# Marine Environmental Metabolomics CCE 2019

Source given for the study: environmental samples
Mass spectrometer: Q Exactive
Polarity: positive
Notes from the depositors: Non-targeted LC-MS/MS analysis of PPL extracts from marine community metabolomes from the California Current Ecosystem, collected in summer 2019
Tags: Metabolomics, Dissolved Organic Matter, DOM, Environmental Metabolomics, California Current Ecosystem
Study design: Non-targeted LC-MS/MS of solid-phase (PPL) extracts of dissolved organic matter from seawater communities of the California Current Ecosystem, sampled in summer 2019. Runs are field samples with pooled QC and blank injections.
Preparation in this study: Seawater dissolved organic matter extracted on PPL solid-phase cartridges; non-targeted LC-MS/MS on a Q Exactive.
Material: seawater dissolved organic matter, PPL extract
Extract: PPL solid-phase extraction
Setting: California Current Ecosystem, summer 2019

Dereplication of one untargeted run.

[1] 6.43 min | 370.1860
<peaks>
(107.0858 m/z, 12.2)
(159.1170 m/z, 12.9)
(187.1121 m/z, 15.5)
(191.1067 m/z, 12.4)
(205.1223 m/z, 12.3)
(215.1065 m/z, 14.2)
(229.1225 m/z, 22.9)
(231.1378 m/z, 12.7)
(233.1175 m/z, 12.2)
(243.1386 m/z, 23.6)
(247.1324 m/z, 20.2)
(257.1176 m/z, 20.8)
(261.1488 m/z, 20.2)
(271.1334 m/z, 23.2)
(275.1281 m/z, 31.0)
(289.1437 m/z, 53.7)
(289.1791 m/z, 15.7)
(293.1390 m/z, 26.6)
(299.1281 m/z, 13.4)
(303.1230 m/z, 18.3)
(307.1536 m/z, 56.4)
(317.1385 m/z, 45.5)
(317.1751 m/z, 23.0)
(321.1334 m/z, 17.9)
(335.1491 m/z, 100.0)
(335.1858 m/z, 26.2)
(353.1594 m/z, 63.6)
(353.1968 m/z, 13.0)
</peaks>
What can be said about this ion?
Ion C18H28NO7+, likely [M+NH4]+ of C18H24O7; structure open.
Assigned peaks: m/z 107.0858 C8H11+; m/z 159.1170 C12H15+; m/z 187.1121 C13H15O+; m/z 191.1067 C12H15O2+; m/z 205.1223 C13H17O2+; m/z 229.1225 C15H17O2+; m/z 231.1378 C15H19O2+; m/z 233.1175 C14H17O3+; m/z 243.1386 C16H19O2+; m/z 257.1176 C16H17O3+; m/z 261.1488 C16H21O3+; m/z 271.1334 C17H19O3+ (loss of CH9NO4); m/z 275.1281 C16H19O4+ (loss of C2H9NO3); m/z 289.1437 C17H21O4+ (loss of CH7NO3); m/z 293.1390 C16H21O5+ (loss of C2H7NO2); m/z 299.1281 C18H19O4+ (loss of H9NO3); m/z 303.1230 C17H19O5+ (loss of CH9NO2); m/z 317.1385 C18H21O5+ (loss of 2 H2O + NH3); m/z 321.1334 C17H21O6+ (loss of CH7NO); m/z 335.1491 C18H23O6+ (loss of H2O + NH3)

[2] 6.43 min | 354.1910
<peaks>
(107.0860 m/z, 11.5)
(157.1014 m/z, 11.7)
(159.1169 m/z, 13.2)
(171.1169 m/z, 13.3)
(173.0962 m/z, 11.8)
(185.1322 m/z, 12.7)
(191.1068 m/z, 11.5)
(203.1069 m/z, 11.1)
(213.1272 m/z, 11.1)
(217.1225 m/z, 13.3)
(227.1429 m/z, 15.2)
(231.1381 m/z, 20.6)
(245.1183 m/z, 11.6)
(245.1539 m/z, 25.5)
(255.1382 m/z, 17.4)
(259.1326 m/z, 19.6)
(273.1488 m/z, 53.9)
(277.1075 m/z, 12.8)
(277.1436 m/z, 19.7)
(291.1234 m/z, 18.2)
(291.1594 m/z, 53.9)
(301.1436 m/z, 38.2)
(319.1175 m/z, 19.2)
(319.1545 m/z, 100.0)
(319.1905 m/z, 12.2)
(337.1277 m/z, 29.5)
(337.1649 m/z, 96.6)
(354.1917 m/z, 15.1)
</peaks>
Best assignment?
Ion C18H28NO6+, likely [M+NH4]+ of C18H24O6; structure open.
Assigned peaks: m/z 107.0860 C8H11+; m/z 157.1014 C12H13+; m/z 159.1169 C12H15+; m/z 171.1169 C13H15+; m/z 173.0962 C12H13O+; m/z 185.1322 C14H17+; m/z 191.1068 C12H15O2+; m/z 203.1069 C13H15O2+; m/z 213.1272 C15H17O+; m/z 217.1225 C14H17O2+; m/z 227.1429 C16H19O+; m/z 231.1381 C15H19O2+; m/z 245.1183 C15H17O3+; m/z 245.1539 C16H21O2+; m/z 255.1382 C17H19O2+ (loss of CH9NO4); m/z 273.1488 C17H21O3+ (loss of CH7NO3); m/z 277.1075 C15H17O5+ (loss of C3H11NO); m/z 277.1436 C16H21O4+ (loss of C2H7NO2); m/z 291.1234 C16H19O5+ (loss of C2H9NO); m/z 291.1594 C17H23O4+ (loss of CH5NO2); m/z 301.1436 C18H21O4+ (loss of 2 H2O + NH3); m/z 319.1545 C18H23O5+ (loss of H2O + NH3); m/z 337.1649 C18H25O6+ (loss of NH3); m/z 354.1917 C18H28NO6+ precursor

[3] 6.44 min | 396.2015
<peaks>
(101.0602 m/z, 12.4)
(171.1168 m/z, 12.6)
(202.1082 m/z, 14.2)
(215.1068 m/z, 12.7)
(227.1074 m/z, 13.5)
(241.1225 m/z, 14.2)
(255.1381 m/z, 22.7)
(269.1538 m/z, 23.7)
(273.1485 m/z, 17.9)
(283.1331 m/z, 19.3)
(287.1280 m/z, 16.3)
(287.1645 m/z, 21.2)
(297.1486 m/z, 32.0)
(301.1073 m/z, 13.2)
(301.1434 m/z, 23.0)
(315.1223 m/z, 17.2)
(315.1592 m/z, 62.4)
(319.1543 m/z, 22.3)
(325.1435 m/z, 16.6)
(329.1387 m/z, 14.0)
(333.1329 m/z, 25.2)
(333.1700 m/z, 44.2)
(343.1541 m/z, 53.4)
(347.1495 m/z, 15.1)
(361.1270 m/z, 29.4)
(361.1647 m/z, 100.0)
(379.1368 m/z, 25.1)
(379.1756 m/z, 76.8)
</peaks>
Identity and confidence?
Ion C20H30NO7+, likely [M+NH4]+ of C20H26O7; structure open.
Assigned peaks: m/z 101.0602 C5H9O2+; m/z 171.1168 C13H15+; m/z 202.1082 C9H16NO4+; m/z 215.1068 C14H15O2+; m/z 255.1381 C17H19O2+; m/z 269.1538 C18H21O2+; m/z 273.1485 C17H21O3+; m/z 283.1331 C18H19O3+; m/z 287.1280 C17H19O4+; m/z 287.1645 C18H23O3+; m/z 297.1486 C19H21O3+ (loss of CH9NO4); m/z 301.1073 C17H17O5+ (loss of C3H13NO2); m/z 301.1434 C18H21O4+ (loss of C2H9NO3); m/z 315.1592 C19H23O4+ (loss of CH7NO3); m/z 319.1543 C18H23O5+ (loss of C2H7NO2); m/z 325.1435 C20H21O4+ (loss of H9NO3); m/z 329.1387 C19H21O5+ (loss of CH9NO2); m/z 333.1700 C19H25O5+ (loss of CH5NO2); m/z 343.1541 C20H23O5+ (loss of 2 H2O + NH3); m/z 347.1495 C19H23O6+ (loss of CH7NO); m/z 361.1647 C20H25O6+ (loss of H2O + NH3); m/z 379.1756 C20H27O7+ (loss of NH3)

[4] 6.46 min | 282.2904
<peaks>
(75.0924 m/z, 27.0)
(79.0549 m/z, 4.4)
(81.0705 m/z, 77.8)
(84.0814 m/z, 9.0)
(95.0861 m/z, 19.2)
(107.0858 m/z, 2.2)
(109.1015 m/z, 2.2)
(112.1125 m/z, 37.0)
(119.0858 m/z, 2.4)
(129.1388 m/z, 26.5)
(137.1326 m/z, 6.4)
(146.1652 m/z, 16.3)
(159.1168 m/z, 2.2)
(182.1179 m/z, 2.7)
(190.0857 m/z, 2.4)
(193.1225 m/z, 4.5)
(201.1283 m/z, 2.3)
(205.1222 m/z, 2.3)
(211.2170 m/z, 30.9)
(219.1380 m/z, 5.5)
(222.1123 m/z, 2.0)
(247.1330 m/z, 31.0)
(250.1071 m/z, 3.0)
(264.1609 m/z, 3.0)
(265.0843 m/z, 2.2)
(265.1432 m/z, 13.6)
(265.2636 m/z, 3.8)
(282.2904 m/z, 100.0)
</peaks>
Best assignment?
Ion C17H36N3+, likely [M+H]+ of C17H35N3; structure open.
Assigned peaks: m/z 75.0924 C3H11N2+; m/z 79.0549 C6H7+; m/z 81.0705 C6H9+; m/z 84.0814 C5H10N+; m/z 95.0861 C7H11+; m/z 112.1125 C7H14N+; m/z 129.1388 C7H17N2+; m/z 137.1326 C10H17+; m/z 146.1652 C7H20N3+; m/z 211.2170 C13H27N2+ (loss of C4H9N); m/z 282.2904 C17H36N3+ precursor
Ranked candidates for C17H35N3 [M+H]+: CC(C)=CCCC(C)=CCNCCCNCCCCN (in silico), p=8%; CC(C)=CCCC(C)=CCNCCCCNCCCN (in silico), p=6%; not listed, p=86%

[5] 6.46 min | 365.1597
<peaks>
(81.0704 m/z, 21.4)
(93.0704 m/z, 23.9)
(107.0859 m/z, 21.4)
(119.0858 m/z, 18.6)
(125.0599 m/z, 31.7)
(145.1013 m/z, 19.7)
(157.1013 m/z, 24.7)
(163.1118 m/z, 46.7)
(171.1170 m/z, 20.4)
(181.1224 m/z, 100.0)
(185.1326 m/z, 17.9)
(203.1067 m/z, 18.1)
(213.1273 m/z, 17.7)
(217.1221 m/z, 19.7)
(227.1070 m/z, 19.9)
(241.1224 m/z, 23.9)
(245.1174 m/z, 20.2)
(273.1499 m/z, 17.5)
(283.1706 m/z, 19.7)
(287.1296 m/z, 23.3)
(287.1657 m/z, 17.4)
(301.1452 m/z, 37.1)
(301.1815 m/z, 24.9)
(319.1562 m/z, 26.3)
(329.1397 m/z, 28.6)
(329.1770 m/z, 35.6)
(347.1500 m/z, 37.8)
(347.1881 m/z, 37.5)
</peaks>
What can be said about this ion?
Ion formula C19H25O7+; adduct and structure open.
Assigned peaks: m/z 81.0704 C6H9+; m/z 93.0704 C7H9+; m/z 107.0859 C8H11+; m/z 119.0858 C9H11+; m/z 125.0599 C7H9O2+; m/z 157.1013 C12H13+; m/z 163.1118 C11H15O+; m/z 171.1170 C13H15+; m/z 181.1224 C11H17O2+; m/z 185.1326 C14H17+; m/z 203.1067 C13H15O2+; m/z 213.1273 C15H17O+; m/z 217.1221 C14H17O2+; m/z 227.1070 C15H15O2+; m/z 241.1224 C16H17O2+; m/z 245.1174 C15H17O3+; m/z 273.1499 C17H21O3+ (loss of C2H4O4); m/z 287.1296 C17H19O4+ (loss of C2H6O3); m/z 287.1657 C18H23O3+ (loss of CH2O4); m/z 301.1452 C18H21O4+ (loss of CH2O2 + H2O); m/z 329.1397 C19H21O5+ (loss of 2 H2O); m/z 347.1500 C19H23O6+ (loss of H2O)

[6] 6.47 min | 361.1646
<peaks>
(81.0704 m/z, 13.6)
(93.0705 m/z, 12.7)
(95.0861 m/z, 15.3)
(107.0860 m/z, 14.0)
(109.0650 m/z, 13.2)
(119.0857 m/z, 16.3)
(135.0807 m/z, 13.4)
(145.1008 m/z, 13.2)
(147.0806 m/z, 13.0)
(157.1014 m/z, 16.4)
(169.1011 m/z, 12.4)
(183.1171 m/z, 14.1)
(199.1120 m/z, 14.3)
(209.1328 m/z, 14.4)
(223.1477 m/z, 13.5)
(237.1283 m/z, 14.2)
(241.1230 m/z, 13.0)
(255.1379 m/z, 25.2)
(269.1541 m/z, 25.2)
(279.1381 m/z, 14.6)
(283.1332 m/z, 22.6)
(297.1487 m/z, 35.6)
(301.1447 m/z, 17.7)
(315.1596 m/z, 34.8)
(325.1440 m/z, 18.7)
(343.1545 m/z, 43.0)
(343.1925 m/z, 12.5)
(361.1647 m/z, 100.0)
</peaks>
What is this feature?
Ion formula C20H25O6+; adduct and structure open.
Assigned peaks: m/z 81.0704 C6H9+; m/z 93.0705 C7H9+; m/z 95.0861 C7H11+; m/z 107.0860 C8H11+; m/z 109.0650 C7H9O+; m/z 119.0857 C9H11+; m/z 135.0807 C9H11O+; m/z 147.0806 C10H11O+; m/z 157.1014 C12H13+; m/z 169.1011 C13H13+; m/z 183.1171 C14H15+; m/z 199.1120 C14H15O+; m/z 209.1328 C16H17+; m/z 237.1283 C17H17O+; m/z 241.1230 C16H17O2+; m/z 255.1379 C17H19O2+; m/z 269.1541 C18H21O2+ (loss of C2H4O4); m/z 279.1381 C19H19O2+ (loss of CH6O4); m/z 283.1332 C18H19O3+ (loss of C2H6O3); m/z 297.1487 C19H21O3+ (loss of CH2O2 + H2O); m/z 301.1447 C18H21O4+ (loss of C2H4O2); m/z 315.1596 C19H23O4+ (loss of CH2O2); m/z 325.1440 C20H21O4+ (loss of 2 H2O); m/z 343.1545 C20H23O5+ (loss of H2O); m/z 361.1647 C20H25O6+ precursor

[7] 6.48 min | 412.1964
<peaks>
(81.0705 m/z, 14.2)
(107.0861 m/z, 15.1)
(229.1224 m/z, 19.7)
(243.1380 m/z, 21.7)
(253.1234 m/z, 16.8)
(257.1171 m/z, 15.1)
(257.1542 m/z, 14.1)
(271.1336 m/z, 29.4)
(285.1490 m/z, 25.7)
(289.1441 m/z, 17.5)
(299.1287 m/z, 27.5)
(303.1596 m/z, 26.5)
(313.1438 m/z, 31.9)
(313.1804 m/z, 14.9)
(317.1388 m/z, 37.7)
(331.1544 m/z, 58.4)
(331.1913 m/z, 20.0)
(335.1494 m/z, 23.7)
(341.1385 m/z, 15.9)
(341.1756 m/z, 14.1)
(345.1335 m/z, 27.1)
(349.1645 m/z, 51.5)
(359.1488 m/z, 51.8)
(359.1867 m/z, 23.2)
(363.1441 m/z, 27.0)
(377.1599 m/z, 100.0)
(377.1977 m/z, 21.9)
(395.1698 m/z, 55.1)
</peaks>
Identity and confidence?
Ion C20H30NO8+, likely [M+NH4]+ of C20H26O8; structure open.
Assigned peaks: m/z 81.0705 C6H9+; m/z 107.0861 C8H11+; m/z 229.1224 C15H17O2+; m/z 243.1380 C16H19O2+; m/z 253.1234 C17H17O2+; m/z 257.1542 C17H21O2+; m/z 271.1336 C17H19O3+; m/z 285.1490 C18H21O3+; m/z 289.1441 C17H21O4+; m/z 299.1287 C18H19O4+; m/z 303.1596 C18H23O4+; m/z 313.1438 C19H21O4+ (loss of CH9NO4); m/z 317.1388 C18H21O5+ (loss of C2H9NO3); m/z 331.1544 C19H23O5+ (loss of CH7NO3); m/z 335.1494 C18H23O6+ (loss of C2H7NO2); m/z 341.1385 C20H21O5+ (loss of H9NO3); m/z 345.1335 C19H21O6+ (loss of CH9NO2); m/z 363.1441 C19H23O7+ (loss of CH7NO); m/z 377.1599 C20H25O7+ (loss of H2O + NH3)

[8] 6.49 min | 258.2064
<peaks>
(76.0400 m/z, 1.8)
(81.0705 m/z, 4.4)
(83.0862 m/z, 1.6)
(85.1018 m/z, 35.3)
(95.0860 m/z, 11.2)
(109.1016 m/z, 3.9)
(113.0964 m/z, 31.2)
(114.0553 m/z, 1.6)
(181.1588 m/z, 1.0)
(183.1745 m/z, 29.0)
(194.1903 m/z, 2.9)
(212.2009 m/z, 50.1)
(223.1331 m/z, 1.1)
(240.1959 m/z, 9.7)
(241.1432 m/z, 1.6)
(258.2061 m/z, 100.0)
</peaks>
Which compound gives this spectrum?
Ion C14H28NO3+, likely [M+H]+ of C14H27NO3; structure open.
Assigned peaks: m/z 81.0705 C6H9+; m/z 85.1018 C6H13+; m/z 95.0860 C7H11+; m/z 109.1016 C8H13+; m/z 113.0964 C7H13O+; m/z 183.1745 C12H23O+ (loss of C2H5NO2); m/z 194.1903 C13H24N+ (loss of CH2O2 + H2O); m/z 212.2009 C13H26NO+ (loss of CH2O2); m/z 240.1959 C14H26NO2+ (loss of H2O); m/z 258.2061 C14H28NO3+ precursor
Ranked candidates for C14H27NO3 [M+H]+: CCCCCCC(=O)CCCCCNCC(=O)O (in silico), p=13%; not listed, p=87%
